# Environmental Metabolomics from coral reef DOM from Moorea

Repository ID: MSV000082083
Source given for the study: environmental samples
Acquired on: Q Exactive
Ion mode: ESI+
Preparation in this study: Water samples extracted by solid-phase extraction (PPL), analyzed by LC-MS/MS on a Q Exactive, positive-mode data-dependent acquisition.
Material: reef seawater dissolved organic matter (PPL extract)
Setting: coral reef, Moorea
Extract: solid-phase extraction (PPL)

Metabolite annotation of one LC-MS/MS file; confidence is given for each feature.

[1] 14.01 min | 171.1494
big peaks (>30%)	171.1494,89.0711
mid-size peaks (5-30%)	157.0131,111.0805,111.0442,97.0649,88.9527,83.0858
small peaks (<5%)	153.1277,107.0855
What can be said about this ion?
Likely formula C9H18N2O ([M+H]+, ion C9H19N2O+). Confidence 0.95.
Peaks: 83.0858 C6H11+ (loss of C3H8N2O) | 89.0711 C3H9N2O+ (loss of C6H10) | 97.0649 C6H9O+ (loss of C3H10N2) | 107.0855 C8H11+ (loss of CH8N2O) | 111.0805 C7H11O+ (loss of C2H8N2) | 171.1494 C9H19N2O+ (precursor)

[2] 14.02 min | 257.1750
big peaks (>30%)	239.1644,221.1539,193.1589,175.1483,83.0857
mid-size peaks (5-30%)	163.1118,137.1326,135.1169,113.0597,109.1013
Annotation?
Composition C14H25O4+; not identified further. Confidence 1.00.
Peaks: 83.0857 C6H11+ | 109.1013 C8H13+ | 113.0597 C6H9O2+ | 137.1326 C10H17+ | 163.1118 C11H15O+ (loss of C3H10O3) | 175.1483 C13H19+ (loss of CH6O4) | 193.1589 C13H21O+ (loss of CH2O2 + H2O) | 221.1539 C14H21O2+ (loss of 2 H2O) | 239.1644 C14H23O3+ (loss of H2O)

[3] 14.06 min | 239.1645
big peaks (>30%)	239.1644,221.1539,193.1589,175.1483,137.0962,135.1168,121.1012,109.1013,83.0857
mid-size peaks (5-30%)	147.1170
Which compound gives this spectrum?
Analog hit: 5-(6-Methyl-6-hydroxyheptyl)furan-2(5H)-one | CC(C)(O)CCCCCC1C=CC(=O)O1 | [M+H-H2O]+ | delta +44.0262 | +C2H4O. That gives C14H23O3+. The scaffold is a hypothesis. May be an in-source fragment of 2.
Peaks: 83.0857 C6H11+ | 109.1013 C8H13+ | 137.0962 C9H13O+ | 147.1170 C11H15+ (loss of C3H8O3) | 193.1589 C13H21O+ (loss of CH2O2) | 221.1539 C14H21O2+ (loss of H2O) | 239.1644 C14H23O3+ (precursor)

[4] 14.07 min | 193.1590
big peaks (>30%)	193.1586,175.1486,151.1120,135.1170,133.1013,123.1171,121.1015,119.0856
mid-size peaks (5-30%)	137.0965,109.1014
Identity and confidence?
Composition C13H21O+; not identified further. Confidence 1.00.
Peaks: 109.1014 C8H13+ (loss of C5H8O) | 119.0856 C9H11+ (loss of C4H10O) | 133.1013 C10H13+ (loss of C3H8O) | 137.0965 C9H13O+ (loss of C4H8) | 175.1486 C13H19+ (loss of H2O) | 193.1586 C13H21O+ (precursor)

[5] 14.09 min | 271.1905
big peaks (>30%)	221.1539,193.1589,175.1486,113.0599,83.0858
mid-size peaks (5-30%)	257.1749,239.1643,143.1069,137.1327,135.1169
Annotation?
Composition C15H27O4+; not identified further. Confidence 1.00.
Peaks: 83.0858 C6H11+ | 113.0599 C6H9O2+ | 137.1327 C10H17+ | 143.1069 C8H15O2+ | 175.1486 C13H19+ (loss of C2H8O4) | 193.1589 C13H21O+ (loss of C2H6O3) | 221.1539 C14H21O2+ (loss of CH6O2) | 239.1643 C14H23O3+ (loss of CH4O) | 257.1749 C14H25O4+ (loss of CH2)

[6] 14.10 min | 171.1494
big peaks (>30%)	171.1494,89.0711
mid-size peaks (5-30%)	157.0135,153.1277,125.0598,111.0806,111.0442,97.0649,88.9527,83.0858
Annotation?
Likely formula C9H18N2O ([M+H]+, ion C9H19N2O+). Confidence 0.95.
Peaks: 83.0858 C6H11+ (loss of C3H8N2O) | 89.0711 C3H9N2O+ (loss of C6H10) | 97.0649 C6H9O+ (loss of C3H10N2) | 111.0806 C7H11O+ (loss of C2H8N2) | 171.1494 C9H19N2O+ (precursor)

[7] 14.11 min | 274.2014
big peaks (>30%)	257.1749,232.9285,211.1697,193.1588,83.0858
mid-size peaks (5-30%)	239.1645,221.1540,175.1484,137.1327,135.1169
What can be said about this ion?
Likely formula C14H24O4 ([M+NH4]+, ion C14H28NO4+). Confidence 0.98.
Peaks: 83.0858 C6H11+ | 137.1327 C10H17+ | 175.1484 C13H19+ (loss of CH9NO4) | 193.1588 C13H21O+ (loss of CH7NO3) | 211.1697 C13H23O2+ (loss of CH5NO2) | 221.1540 C14H21O2+ (loss of 2 H2O + NH3) | 239.1645 C14H23O3+ (loss of H2O + NH3) | 257.1749 C14H25O4+ (loss of NH3)

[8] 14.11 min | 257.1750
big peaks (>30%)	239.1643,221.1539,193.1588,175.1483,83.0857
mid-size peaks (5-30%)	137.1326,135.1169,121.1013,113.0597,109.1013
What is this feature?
Composition C14H25O4+; not identified further. Confidence 1.00.
Peaks: 83.0857 C6H11+ | 109.1013 C8H13+ | 113.0597 C6H9O2+ | 137.1326 C10H17+ | 175.1483 C13H19+ (loss of CH6O4) | 193.1588 C13H21O+ (loss of CH2O2 + H2O) | 221.1539 C14H21O2+ (loss of 2 H2O) | 239.1643 C14H23O3+ (loss of H2O)

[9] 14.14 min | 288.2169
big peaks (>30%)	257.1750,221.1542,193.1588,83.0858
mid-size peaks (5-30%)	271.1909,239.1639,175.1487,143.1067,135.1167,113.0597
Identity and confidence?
Composition C15H30NO4+; not identified further. Confidence 1.00.
Peaks: 83.0858 C6H11+ | 113.0597 C6H9O2+ | 143.1067 C8H15O2+ | 175.1487 C13H19+ | 193.1588 C13H21O+ (loss of C2H9NO3) | 221.1542 C14H21O2+ (loss of CH9NO2) | 239.1639 C14H23O3+ (loss of CH7NO) | 257.1750 C14H25O4+ (loss of CH5N) | 271.1909 C15H27O4+ (loss of NH3)

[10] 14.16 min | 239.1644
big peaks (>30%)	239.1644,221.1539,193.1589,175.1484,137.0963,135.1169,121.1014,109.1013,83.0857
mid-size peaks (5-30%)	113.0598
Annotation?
Level 3: related to the [M+H-H2O]+ ion of 5-(6-Methyl-6-hydroxyheptyl)furan-2(5H)-one, CC(C)(O)CCCCCC1C=CC(=O)O1, with +C2H4O (+44.0262 Da). Ion formula C14H23O3+. Treat the relationship as a lead only. May be an in-source fragment of 5.
Peaks: 83.0857 C6H11+ | 109.1013 C8H13+ | 113.0598 C6H9O2+ | 137.0963 C9H13O+ | 193.1589 C13H21O+ (loss of CH2O2) | 221.1539 C14H21O2+ (loss of H2O) | 239.1644 C14H23O3+ (precursor)

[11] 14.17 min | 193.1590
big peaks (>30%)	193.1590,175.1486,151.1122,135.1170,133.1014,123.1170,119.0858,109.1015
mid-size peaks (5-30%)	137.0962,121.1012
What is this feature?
Composition C13H21O+; not identified further. Confidence 1.00. Co-elutes with 7, which gives this ion as a fragment: possibly formed in the source.
Peaks: 109.1015 C8H13+ (loss of C5H8O) | 119.0858 C9H11+ (loss of C4H10O) | 133.1014 C10H13+ (loss of C3H8O) | 137.0962 C9H13O+ (loss of C4H8) | 175.1486 C13H19+ (loss of H2O) | 193.1590 C13H21O+ (precursor)

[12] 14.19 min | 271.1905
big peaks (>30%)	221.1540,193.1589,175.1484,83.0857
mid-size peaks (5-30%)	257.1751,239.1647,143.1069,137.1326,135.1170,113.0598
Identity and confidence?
Composition C15H27O4+; not identified further. Confidence 1.00.
Peaks: 83.0857 C6H11+ | 113.0598 C6H9O2+ | 137.1326 C10H17+ | 143.1069 C8H15O2+ | 175.1484 C13H19+ (loss of C2H8O4) | 193.1589 C13H21O+ (loss of C2H6O3) | 221.1540 C14H21O2+ (loss of CH6O2) | 239.1647 C14H23O3+ (loss of CH4O) | 257.1751 C14H25O4+ (loss of CH2)

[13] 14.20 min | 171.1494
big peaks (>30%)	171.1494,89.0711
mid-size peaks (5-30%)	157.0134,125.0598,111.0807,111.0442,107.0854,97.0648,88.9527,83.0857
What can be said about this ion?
Likely formula C9H18N2O ([M+H]+, ion C9H19N2O+). Confidence 0.95.
Peaks: 83.0857 C6H11+ (loss of C3H8N2O) | 89.0711 C3H9N2O+ (loss of C6H10) | 97.0648 C6H9O+ (loss of C3H10N2) | 107.0854 C8H11+ (loss of CH8N2O) | 111.0807 C7H11O+ (loss of C2H8N2) | 171.1494 C9H19N2O+ (precursor)

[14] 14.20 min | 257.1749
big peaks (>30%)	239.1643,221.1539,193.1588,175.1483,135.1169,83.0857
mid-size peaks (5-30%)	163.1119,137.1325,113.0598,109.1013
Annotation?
Composition C14H25O4+; not identified further. Confidence 1.00.
Peaks: 83.0857 C6H11+ | 109.1013 C8H13+ | 113.0598 C6H9O2+ | 137.1325 C10H17+ | 163.1119 C11H15O+ (loss of C3H10O3) | 175.1483 C13H19+ (loss of CH6O4) | 193.1588 C13H21O+ (loss of CH2O2 + H2O) | 221.1539 C14H21O2+ (loss of 2 H2O) | 239.1643 C14H23O3+ (loss of H2O)

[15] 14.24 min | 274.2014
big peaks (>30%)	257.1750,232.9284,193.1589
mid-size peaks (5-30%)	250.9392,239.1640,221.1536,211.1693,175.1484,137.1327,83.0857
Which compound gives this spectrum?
Likely formula C14H24O4 ([M+NH4]+, ion C14H28NO4+). Confidence 0.97.
Peaks: 83.0857 C6H11+ | 137.1327 C10H17+ | 175.1484 C13H19+ (loss of CH9NO4) | 193.1589 C13H21O+ (loss of CH7NO3) | 211.1693 C13H23O2+ (loss of CH5NO2) | 221.1536 C14H21O2+ (loss of 2 H2O + NH3) | 239.1640 C14H23O3+ (loss of H2O + NH3) | 257.1750 C14H25O4+ (loss of NH3)

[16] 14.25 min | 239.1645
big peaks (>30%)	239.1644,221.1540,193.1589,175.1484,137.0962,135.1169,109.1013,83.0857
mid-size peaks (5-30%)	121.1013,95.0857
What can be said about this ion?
Composition C14H23O3+; not identified further. Confidence 1.00.
Peaks: 83.0857 C6H11+ | 95.0857 C7H11+ | 109.1013 C8H13+ | 137.0962 C9H13O+ | 175.1484 C13H19+ (loss of CH2O2 + H2O) | 193.1589 C13H21O+ (loss of CH2O2) | 221.1540 C14H21O2+ (loss of H2O) | 239.1644 C14H23O3+ (precursor)

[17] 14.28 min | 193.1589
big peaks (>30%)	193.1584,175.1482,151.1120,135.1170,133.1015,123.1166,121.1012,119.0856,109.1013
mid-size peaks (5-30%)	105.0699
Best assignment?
Composition C13H21O+; not identified further. Confidence 1.00.
Peaks: 105.0699 C8H9+ (loss of C5H12O) | 109.1013 C8H13+ (loss of C5H8O) | 119.0856 C9H11+ (loss of C4H10O) | 133.1015 C10H13+ (loss of C3H8O) | 175.1482 C13H19+ (loss of H2O) | 193.1584 C13H21O+ (precursor)

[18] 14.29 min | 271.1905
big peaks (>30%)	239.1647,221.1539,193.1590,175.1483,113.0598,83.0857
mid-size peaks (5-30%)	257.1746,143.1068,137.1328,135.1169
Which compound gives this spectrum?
Likely formula C15H26O4 ([M+H]+, ion C15H27O4+). Confidence 0.98.
Peaks: 83.0857 C6H11+ | 113.0598 C6H9O2+ | 137.1328 C10H17+ | 143.1068 C8H15O2+ | 175.1483 C13H19+ (loss of C2H8O4) | 193.1590 C13H21O+ (loss of C2H6O3) | 221.1539 C14H21O2+ (loss of CH6O2) | 239.1647 C14H23O3+ (loss of CH4O) | 257.1746 C14H25O4+ (loss of CH2)

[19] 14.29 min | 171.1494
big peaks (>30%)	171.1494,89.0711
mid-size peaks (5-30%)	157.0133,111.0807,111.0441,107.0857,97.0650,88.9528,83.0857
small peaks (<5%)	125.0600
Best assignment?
Likely formula C9H18N2O ([M+H]+, ion C9H19N2O+). Confidence 0.95.
Peaks: 83.0857 C6H11+ (loss of C3H8N2O) | 89.0711 C3H9N2O+ (loss of C6H10) | 97.0650 C6H9O+ (loss of C3H10N2) | 107.0857 C8H11+ (loss of CH8N2O) | 111.0807 C7H11O+ (loss of C2H8N2) | 171.1494 C9H19N2O+ (precursor)

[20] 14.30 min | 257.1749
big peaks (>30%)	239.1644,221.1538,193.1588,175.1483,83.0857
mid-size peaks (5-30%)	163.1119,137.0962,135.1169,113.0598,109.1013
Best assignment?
Composition C14H25O4+; not identified further. Confidence 1.00. Co-elutes with 15, which gives this ion as a fragment: possibly formed in the source.
Peaks: 83.0857 C6H11+ | 109.1013 C8H13+ | 113.0598 C6H9O2+ | 137.0962 C9H13O+ | 163.1119 C11H15O+ (loss of C3H10O3) | 175.1483 C13H19+ (loss of CH6O4) | 193.1588 C13H21O+ (loss of CH2O2 + H2O) | 221.1538 C14H21O2+ (loss of 2 H2O) | 239.1644 C14H23O3+ (loss of H2O)

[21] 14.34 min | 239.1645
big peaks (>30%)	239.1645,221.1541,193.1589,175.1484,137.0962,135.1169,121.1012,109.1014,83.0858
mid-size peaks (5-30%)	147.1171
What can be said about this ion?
Composition C14H23O3+; not identified further. Confidence 1.00. Co-elutes with 18, which gives this ion as a fragment: possibly formed in the source.
Peaks: 83.0858 C6H11+ | 109.1014 C8H13+ | 137.0962 C9H13O+ | 147.1171 C11H15+ (loss of C3H8O3) | 175.1484 C13H19+ (loss of CH2O2 + H2O) | 193.1589 C13H21O+ (loss of CH2O2) | 221.1541 C14H21O2+ (loss of H2O) | 239.1645 C14H23O3+ (precursor)

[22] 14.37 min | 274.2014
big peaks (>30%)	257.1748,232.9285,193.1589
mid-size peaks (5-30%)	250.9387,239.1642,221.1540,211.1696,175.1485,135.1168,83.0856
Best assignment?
Likely formula C14H24O4 ([M+NH4]+, ion C14H28NO4+). Confidence 0.97.
Peaks: 83.0856 C6H11+ | 175.1485 C13H19+ (loss of CH9NO4) | 193.1589 C13H21O+ (loss of CH7NO3) | 211.1696 C13H23O2+ (loss of CH5NO2) | 221.1540 C14H21O2+ (loss of 2 H2O + NH3) | 239.1642 C14H23O3+ (loss of H2O + NH3) | 257.1748 C14H25O4+ (loss of NH3)

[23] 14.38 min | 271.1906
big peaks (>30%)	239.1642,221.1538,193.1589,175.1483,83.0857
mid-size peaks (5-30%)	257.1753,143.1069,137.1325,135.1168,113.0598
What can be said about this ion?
Likely formula C15H26O4 ([M+H]+, ion C15H27O4+). Confidence 0.98.
Peaks: 83.0857 C6H11+ | 113.0598 C6H9O2+ | 137.1325 C10H17+ | 143.1069 C8H15O2+ | 175.1483 C13H19+ (loss of C2H8O4) | 193.1589 C13H21O+ (loss of C2H6O3) | 221.1538 C14H21O2+ (loss of CH6O2) | 239.1642 C14H23O3+ (loss of CH4O) | 257.1753 C14H25O4+ (loss of CH2)

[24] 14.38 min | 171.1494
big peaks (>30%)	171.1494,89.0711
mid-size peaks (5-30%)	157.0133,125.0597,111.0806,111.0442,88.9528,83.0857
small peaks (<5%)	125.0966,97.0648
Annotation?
Likely formula C9H18N2O ([M+H]+, ion C9H19N2O+). Confidence 0.96.
Peaks: 83.0857 C6H11+ (loss of C3H8N2O) | 89.0711 C3H9N2O+ (loss of C6H10) | 97.0648 C6H9O+ (loss of C3H10N2) | 111.0806 C7H11O+ (loss of C2H8N2) | 125.0966 C8H13O+ (loss of CH6N2) | 171.1494 C9H19N2O+ (precursor)

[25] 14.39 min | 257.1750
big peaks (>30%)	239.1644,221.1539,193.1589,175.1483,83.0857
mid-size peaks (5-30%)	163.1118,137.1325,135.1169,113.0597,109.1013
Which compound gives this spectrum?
Composition C14H25O4+; not identified further. Likely class: Fatty Acyls. Confidence 1.00.
Peaks: 83.0857 C6H11+ | 109.1013 C8H13+ | 113.0597 C6H9O2+ | 137.1325 C10H17+ | 163.1118 C11H15O+ (loss of C3H10O3) | 175.1483 C13H19+ (loss of CH6O4) | 193.1589 C13H21O+ (loss of CH2O2 + H2O) | 221.1539 C14H21O2+ (loss of 2 H2O) | 239.1644 C14H23O3+ (loss of H2O)

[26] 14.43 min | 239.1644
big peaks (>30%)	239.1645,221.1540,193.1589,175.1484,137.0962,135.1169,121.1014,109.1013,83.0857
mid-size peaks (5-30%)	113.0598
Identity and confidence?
Composition C14H23O3+; not identified further. Confidence 1.00.
Peaks: 83.0857 C6H11+ | 109.1013 C8H13+ | 113.0598 C6H9O2+ | 137.0962 C9H13O+ | 175.1484 C13H19+ (loss of CH2O2 + H2O) | 193.1589 C13H21O+ (loss of CH2O2) | 221.1540 C14H21O2+ (loss of H2O) | 239.1645 C14H23O3+ (precursor)

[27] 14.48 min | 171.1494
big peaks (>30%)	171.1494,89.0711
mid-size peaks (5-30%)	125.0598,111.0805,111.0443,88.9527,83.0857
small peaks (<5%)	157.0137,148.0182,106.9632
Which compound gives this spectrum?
Likely formula C9H18N2O ([M+H]+, ion C9H19N2O+). Confidence 0.96.
Peaks: 83.0857 C6H11+ (loss of C3H8N2O) | 89.0711 C3H9N2O+ (loss of C6H10) | 111.0805 C7H11O+ (loss of C2H8N2) | 171.1494 C9H19N2O+ (precursor)

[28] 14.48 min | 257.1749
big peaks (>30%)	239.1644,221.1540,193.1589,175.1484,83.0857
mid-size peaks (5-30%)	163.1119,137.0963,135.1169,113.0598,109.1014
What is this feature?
Composition C14H25O4+; not identified further. Confidence 1.00.
Peaks: 83.0857 C6H11+ | 109.1014 C8H13+ | 113.0598 C6H9O2+ | 137.0963 C9H13O+ | 163.1119 C11H15O+ (loss of C3H10O3) | 175.1484 C13H19+ (loss of CH6O4) | 193.1589 C13H21O+ (loss of CH2O2 + H2O) | 221.1540 C14H21O2+ (loss of 2 H2O) | 239.1644 C14H23O3+ (loss of H2O)

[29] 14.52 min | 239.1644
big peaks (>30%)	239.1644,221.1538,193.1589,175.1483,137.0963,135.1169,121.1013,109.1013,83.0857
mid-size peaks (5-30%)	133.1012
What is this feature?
Composition C14H23O3+; not identified further. Confidence 1.00.
Peaks: 83.0857 C6H11+ | 109.1013 C8H13+ | 133.1012 C10H13+ | 137.0963 C9H13O+ | 175.1483 C13H19+ (loss of CH2O2 + H2O) | 193.1589 C13H21O+ (loss of CH2O2) | 221.1538 C14H21O2+ (loss of H2O) | 239.1644 C14H23O3+ (precursor)

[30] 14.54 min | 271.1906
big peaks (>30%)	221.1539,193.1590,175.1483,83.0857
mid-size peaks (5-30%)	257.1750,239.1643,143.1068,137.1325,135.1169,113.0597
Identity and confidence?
Likely formula C15H26O4 ([M+H]+, ion C15H27O4+). Confidence 0.98.
Peaks: 83.0857 C6H11+ | 113.0597 C6H9O2+ | 137.1325 C10H17+ | 143.1068 C8H15O2+ | 175.1483 C13H19+ (loss of C2H8O4) | 193.1590 C13H21O+ (loss of C2H6O3) | 221.1539 C14H21O2+ (loss of CH6O2) | 239.1643 C14H23O3+ (loss of CH4O) | 257.1750 C14H25O4+ (loss of CH2)

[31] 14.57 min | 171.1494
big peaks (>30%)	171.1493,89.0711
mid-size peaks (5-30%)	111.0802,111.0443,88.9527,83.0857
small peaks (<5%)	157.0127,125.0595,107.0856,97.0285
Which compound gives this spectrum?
Likely formula C9H18N2O ([M+H]+, ion C9H19N2O+). Confidence 0.96.
Peaks: 83.0857 C6H11+ (loss of C3H8N2O) | 89.0711 C3H9N2O+ (loss of C6H10) | 107.0856 C8H11+ (loss of CH8N2O) | 111.0802 C7H11O+ (loss of C2H8N2) | 171.1493 C9H19N2O+ (precursor)

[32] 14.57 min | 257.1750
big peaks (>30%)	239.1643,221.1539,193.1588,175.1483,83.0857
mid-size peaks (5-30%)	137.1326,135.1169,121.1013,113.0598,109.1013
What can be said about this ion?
Composition C14H25O4+; not identified further. Likely class: Fatty Acyls. Confidence 1.00.
Peaks: 83.0857 C6H11+ | 109.1013 C8H13+ | 113.0598 C6H9O2+ | 137.1326 C10H17+ | 175.1483 C13H19+ (loss of CH6O4) | 193.1588 C13H21O+ (loss of CH2O2 + H2O) | 221.1539 C14H21O2+ (loss of 2 H2O) | 239.1643 C14H23O3+ (loss of H2O)

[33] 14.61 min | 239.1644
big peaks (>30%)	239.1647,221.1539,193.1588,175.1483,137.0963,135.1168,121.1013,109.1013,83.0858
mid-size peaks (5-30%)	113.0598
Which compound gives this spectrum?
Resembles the [M+H-H2O]+ spectrum of 5-(6-Methyl-6-hydroxyheptyl)furan-2(5H)-one (CC(C)(O)CCCCCC1C=CC(=O)O1, m/z 195.1380); the precursor differs by +C2H4O. That gives C14H23O3+. The formula is firmer than the structure. Possibly an in-source product of 32.
Peaks: 83.0858 C6H11+ | 109.1013 C8H13+ | 113.0598 C6H9O2+ | 137.0963 C9H13O+ | 193.1588 C13H21O+ (loss of CH2O2) | 221.1539 C14H21O2+ (loss of H2O) | 239.1647 C14H23O3+ (precursor)

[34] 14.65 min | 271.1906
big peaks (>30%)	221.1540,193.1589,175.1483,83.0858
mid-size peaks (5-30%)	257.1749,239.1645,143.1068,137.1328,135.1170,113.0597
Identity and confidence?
Likely formula C15H26O4 ([M+H]+, ion C15H27O4+). Confidence 0.98.
Peaks: 83.0858 C6H11+ | 113.0597 C6H9O2+ | 137.1328 C10H17+ | 143.1068 C8H15O2+ | 175.1483 C13H19+ (loss of C2H8O4) | 193.1589 C13H21O+ (loss of C2H6O3) | 221.1540 C14H21O2+ (loss of CH6O2) | 239.1645 C14H23O3+ (loss of CH4O) | 257.1749 C14H25O4+ (loss of CH2)

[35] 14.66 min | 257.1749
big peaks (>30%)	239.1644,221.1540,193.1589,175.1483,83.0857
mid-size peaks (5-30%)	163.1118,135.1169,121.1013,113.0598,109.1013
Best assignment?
Composition C14H25O4+; not identified further. Confidence 1.00.
Peaks: 83.0857 C6H11+ | 109.1013 C8H13+ | 113.0598 C6H9O2+ | 163.1118 C11H15O+ (loss of C3H10O3) | 175.1483 C13H19+ (loss of CH6O4) | 193.1589 C13H21O+ (loss of CH2O2 + H2O) | 221.1540 C14H21O2+ (loss of 2 H2O) | 239.1644 C14H23O3+ (loss of H2O)

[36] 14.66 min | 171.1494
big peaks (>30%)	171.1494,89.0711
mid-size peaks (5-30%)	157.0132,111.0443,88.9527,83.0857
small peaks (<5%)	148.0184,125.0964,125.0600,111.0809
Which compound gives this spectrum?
Likely formula C9H18N2O ([M+H]+, ion C9H19N2O+). Confidence 0.96.
Peaks: 83.0857 C6H11+ (loss of C3H8N2O) | 89.0711 C3H9N2O+ (loss of C6H10) | 111.0809 C7H11O+ (loss of C2H8N2) | 125.0964 C8H13O+ (loss of CH6N2) | 171.1494 C9H19N2O+ (precursor)

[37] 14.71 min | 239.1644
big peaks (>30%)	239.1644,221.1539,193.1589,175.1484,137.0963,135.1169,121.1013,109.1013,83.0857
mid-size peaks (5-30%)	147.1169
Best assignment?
Composition C14H23O3+; not identified further. Confidence 1.00.
Peaks: 83.0857 C6H11+ | 109.1013 C8H13+ | 137.0963 C9H13O+ | 147.1169 C11H15+ (loss of C3H8O3) | 175.1484 C13H19+ (loss of CH2O2 + H2O) | 193.1589 C13H21O+ (loss of CH2O2) | 221.1539 C14H21O2+ (loss of H2O) | 239.1644 C14H23O3+ (precursor)

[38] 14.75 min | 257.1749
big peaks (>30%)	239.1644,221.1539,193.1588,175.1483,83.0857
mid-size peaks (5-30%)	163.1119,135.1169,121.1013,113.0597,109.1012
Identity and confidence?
Likely formula C14H24O4 ([M+H]+, ion C14H25O4+). Confidence 0.96.
Peaks: 83.0857 C6H11+ | 109.1012 C8H13+ | 113.0597 C6H9O2+ | 163.1119 C11H15O+ (loss of C3H10O3) | 175.1483 C13H19+ (loss of CH6O4) | 193.1588 C13H21O+ (loss of CH2O2 + H2O) | 221.1539 C14H21O2+ (loss of 2 H2O) | 239.1644 C14H23O3+ (loss of H2O)
